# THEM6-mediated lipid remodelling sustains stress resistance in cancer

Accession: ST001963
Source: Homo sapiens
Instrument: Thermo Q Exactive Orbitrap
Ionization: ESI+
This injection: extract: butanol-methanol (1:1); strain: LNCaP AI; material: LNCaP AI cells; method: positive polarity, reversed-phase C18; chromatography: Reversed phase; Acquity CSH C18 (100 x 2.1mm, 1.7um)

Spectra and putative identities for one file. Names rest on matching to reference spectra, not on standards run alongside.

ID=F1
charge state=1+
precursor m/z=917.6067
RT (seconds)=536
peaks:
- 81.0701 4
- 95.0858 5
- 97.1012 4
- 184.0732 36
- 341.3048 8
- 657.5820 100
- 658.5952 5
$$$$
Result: Not annotated.

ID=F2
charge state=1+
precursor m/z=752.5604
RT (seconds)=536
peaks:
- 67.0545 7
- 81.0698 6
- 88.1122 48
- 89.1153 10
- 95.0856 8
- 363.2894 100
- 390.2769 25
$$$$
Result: The ion is C43H79NO7P+. Confidence 0.99.
Fragment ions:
67.0545 C5H7+
81.0698 C6H9+
88.1122 C5H14N+
95.0856 C7H11+
363.2894 C23H39O3+
390.2769 C20H41NO4P+

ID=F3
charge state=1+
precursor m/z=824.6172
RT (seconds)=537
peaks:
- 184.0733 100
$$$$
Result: The ion is C47H87NO8P+. Likely class: Glycerophospholipids. Confidence 1.00.
Fragment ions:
184.0733 C5H15NO4P+

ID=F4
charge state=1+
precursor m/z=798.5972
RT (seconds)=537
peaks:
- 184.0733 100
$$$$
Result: The ion is C45H85NO8P+. Confidence 1.00.
Fragment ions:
184.0733 C5H15NO4P+

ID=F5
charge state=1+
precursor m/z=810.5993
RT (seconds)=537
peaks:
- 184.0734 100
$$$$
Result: [M+H]+ of PC 38:4, C46H84NO8P (rule-based lipid annotation).
Fragment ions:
184.0734 C5H15NO4P+

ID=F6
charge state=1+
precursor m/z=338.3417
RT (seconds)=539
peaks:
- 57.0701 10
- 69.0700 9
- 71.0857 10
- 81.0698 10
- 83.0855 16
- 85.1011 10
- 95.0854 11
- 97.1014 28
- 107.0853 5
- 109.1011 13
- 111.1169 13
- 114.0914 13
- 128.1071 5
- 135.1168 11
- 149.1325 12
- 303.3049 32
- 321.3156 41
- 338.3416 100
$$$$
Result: Ion C22H44NO+, likely [M+H]+ of C22H43NO; structure open. Confidence 0.97.
Fragment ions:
57.0701 C4H9+
69.0700 C5H9+
71.0857 C5H11+
81.0698 C6H9+
83.0855 C6H11+
85.1011 C6H13+
95.0854 C7H11+
97.1014 C7H13+
107.0853 C8H11+
109.1011 C8H13+
111.1169 C8H15+
114.0914 C6H12NO+
128.1071 C7H14NO+
135.1168 C10H15+
149.1325 C11H17+
303.3049 C22H39+ (H2O + NH3 lost)
321.3156 C22H41O+ (NH3 lost)
338.3416 precursor

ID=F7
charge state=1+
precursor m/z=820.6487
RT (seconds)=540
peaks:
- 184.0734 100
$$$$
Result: No annotation.

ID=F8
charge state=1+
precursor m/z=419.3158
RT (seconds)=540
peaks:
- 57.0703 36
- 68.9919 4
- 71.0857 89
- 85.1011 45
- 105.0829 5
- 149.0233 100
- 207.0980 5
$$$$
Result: Formula only (level 4): C26H42O4, [M+H]+.
Fragment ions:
57.0703 C4H9+
71.0857 C5H11+
85.1011 C6H13+
149.0233 C8H5O3+

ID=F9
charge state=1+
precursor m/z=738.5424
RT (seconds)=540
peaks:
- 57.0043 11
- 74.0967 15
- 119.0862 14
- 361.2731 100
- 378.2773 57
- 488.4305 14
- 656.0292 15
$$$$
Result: The ion is C42H77NO7P+. Confidence 0.95.
Fragment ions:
74.0967 C4H12N+
119.0862 C9H11+
361.2731 C23H37O3+
378.2773 C19H41NO4P+

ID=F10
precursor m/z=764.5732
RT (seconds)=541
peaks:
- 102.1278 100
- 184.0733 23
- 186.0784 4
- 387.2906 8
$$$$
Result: Not annotated.

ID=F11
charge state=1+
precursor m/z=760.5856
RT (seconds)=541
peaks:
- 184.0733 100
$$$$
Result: Ion C42H83NO8P+, likely [M+H]+ of C42H82NO8P; structure open. Confidence 0.94.
Fragment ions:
184.0733 C5H15NO4P+

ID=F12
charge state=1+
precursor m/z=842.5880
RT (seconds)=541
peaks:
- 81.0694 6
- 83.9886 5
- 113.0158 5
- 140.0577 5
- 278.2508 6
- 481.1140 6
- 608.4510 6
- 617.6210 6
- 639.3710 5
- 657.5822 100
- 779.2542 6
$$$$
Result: phosphatidylserine; PS 40:3; C46H84NO10P; [M+H]+.
Fragment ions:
81.0694 C6H9+
608.4510 C35H62NO7+
617.6210 C42H81O2+
657.5822 C43H77O4+

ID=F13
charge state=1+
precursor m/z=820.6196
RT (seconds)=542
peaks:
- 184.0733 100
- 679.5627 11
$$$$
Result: ether phosphatidylcholine; PC O-40:6; C48H86NO7P; [M+H]+.
Fragment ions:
184.0733 C5H15NO4P+
679.5627 C38H80O7P+

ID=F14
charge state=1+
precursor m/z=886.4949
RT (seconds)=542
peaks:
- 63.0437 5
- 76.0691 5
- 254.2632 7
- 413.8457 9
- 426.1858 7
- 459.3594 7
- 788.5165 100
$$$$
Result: Unassigned.

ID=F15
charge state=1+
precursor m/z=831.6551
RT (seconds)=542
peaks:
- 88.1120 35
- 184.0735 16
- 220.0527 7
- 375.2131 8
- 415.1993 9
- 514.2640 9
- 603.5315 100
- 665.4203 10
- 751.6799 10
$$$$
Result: Not annotated.

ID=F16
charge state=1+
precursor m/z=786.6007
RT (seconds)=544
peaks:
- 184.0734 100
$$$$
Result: The ion is C44H85NO8P+. Likely class: Glycerophospholipids. Confidence 1.00.
Fragment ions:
184.0734 C5H15NO4P+

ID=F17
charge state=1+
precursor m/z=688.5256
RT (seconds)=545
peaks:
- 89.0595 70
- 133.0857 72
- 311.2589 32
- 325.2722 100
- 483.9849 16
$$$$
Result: No confident match or formula.

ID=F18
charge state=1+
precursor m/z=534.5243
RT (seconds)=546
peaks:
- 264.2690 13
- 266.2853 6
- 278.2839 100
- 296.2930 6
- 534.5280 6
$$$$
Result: [M+H-H2O]+ of Cer 35:1;O2, C35H69NO3. Confidence 1.00.
Fragment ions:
264.2690 C18H34N+
266.2853 C18H36N+
278.2839 C19H36N+
534.5280 precursor

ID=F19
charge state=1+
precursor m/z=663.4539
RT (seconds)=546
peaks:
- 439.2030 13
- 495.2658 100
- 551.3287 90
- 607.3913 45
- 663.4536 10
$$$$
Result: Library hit: Tris(2,4-di-tert-butylphenyl)phosphate; C42H63O4P; [M+H]+; CC(C)(C)c1ccc(OP(=O)(Oc2ccc(C(C)(C)C)cc2C(C)(C)C)Oc2ccc(C(C)(C)C)cc2C(C)(C)C)c(C(C)(C)C)c1.
Fragment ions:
439.2030 C26H32O4P+
495.2658 C30H40O4P+
551.3287 C34H48O4P+
607.3913 C38H56O4P+ (C4H8 lost)
663.4536 precursor

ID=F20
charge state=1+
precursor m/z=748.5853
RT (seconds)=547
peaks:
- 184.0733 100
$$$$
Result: [M+H]+ of PC 33:0, C41H82NO8P (rule-based lipid annotation).
Fragment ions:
184.0733 C5H15NO4P+

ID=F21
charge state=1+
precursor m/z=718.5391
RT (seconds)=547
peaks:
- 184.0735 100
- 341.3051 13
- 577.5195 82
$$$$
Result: The ion is C39H77NO8P+. Likely class: Glycerophospholipids. Confidence 1.00.
Fragment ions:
184.0735 C5H15NO4P+
341.3051 C21H41O3+
577.5195 C37H69O4+

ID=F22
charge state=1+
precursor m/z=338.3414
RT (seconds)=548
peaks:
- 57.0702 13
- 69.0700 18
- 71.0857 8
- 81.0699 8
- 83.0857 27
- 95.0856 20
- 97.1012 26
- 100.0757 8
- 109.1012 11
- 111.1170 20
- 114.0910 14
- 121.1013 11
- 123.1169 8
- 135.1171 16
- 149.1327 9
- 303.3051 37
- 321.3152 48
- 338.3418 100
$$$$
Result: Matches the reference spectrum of FA 22:1 amide: C22H43NO, ion [M+H]+.
Fragment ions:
57.0702 C4H9+
69.0700 C5H9+
71.0857 C5H11+
81.0699 C6H9+
83.0857 C6H11+
95.0856 C7H11+
97.1012 C7H13+
100.0757 C5H10NO+
109.1012 C8H13+
111.1170 C8H15+
114.0910 C6H12NO+
121.1013 C9H13+
123.1169 C9H15+
135.1171 C10H15+
149.1327 C11H17+
303.3051 C22H39+ (H2O + NH3 lost)
321.3152 C22H41O+ (NH3 lost)
338.3418 precursor

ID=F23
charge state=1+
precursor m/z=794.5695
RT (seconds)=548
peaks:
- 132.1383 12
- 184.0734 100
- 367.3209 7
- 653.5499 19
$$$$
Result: The ion is C45H81NO8P+. Confidence 0.99.
Fragment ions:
132.1383 C7H18NO+
184.0734 C5H15NO4P+
367.3209 C23H43O3+
653.5499 C43H73O4+

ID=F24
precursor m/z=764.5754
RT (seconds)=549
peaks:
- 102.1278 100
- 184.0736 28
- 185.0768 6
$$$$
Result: Not annotated.

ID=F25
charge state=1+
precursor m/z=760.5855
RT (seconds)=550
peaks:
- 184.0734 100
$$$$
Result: Ion C42H83NO8P+, likely [M+H]+ of C42H82NO8P; structure open. Likely class: Glycerophospholipids. Confidence 0.94.
Fragment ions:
184.0734 C5H15NO4P+

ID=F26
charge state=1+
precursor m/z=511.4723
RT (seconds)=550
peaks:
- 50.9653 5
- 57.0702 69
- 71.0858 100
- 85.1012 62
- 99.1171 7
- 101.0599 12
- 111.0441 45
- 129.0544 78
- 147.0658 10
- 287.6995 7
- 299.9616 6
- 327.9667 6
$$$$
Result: The ion is C32H63O4+. Confidence 0.98.
Fragment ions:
57.0702 C4H9+
71.0858 C5H11+
85.1012 C6H13+
99.1171 C7H15+
101.0599 C5H9O2+
111.0441 C6H7O2+
129.0544 C6H9O3+
147.0658 C6H11O4+

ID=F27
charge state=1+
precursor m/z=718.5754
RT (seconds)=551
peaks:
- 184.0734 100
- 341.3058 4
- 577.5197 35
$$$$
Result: Level 3: PC O-32:1 | C40H80NO7P | [M+H]+. Only the total of carbons and double bonds is known.
Fragment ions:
184.0734 C5H15NO4P+
341.3058 C21H41O3+
577.5197 C37H69O4+

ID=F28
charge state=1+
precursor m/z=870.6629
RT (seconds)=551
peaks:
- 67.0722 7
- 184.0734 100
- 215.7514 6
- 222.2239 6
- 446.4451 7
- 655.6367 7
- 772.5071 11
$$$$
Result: Not annotated.

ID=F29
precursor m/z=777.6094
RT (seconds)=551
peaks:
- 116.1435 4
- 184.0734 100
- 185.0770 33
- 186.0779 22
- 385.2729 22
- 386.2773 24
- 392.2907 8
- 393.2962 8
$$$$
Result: Unknown.
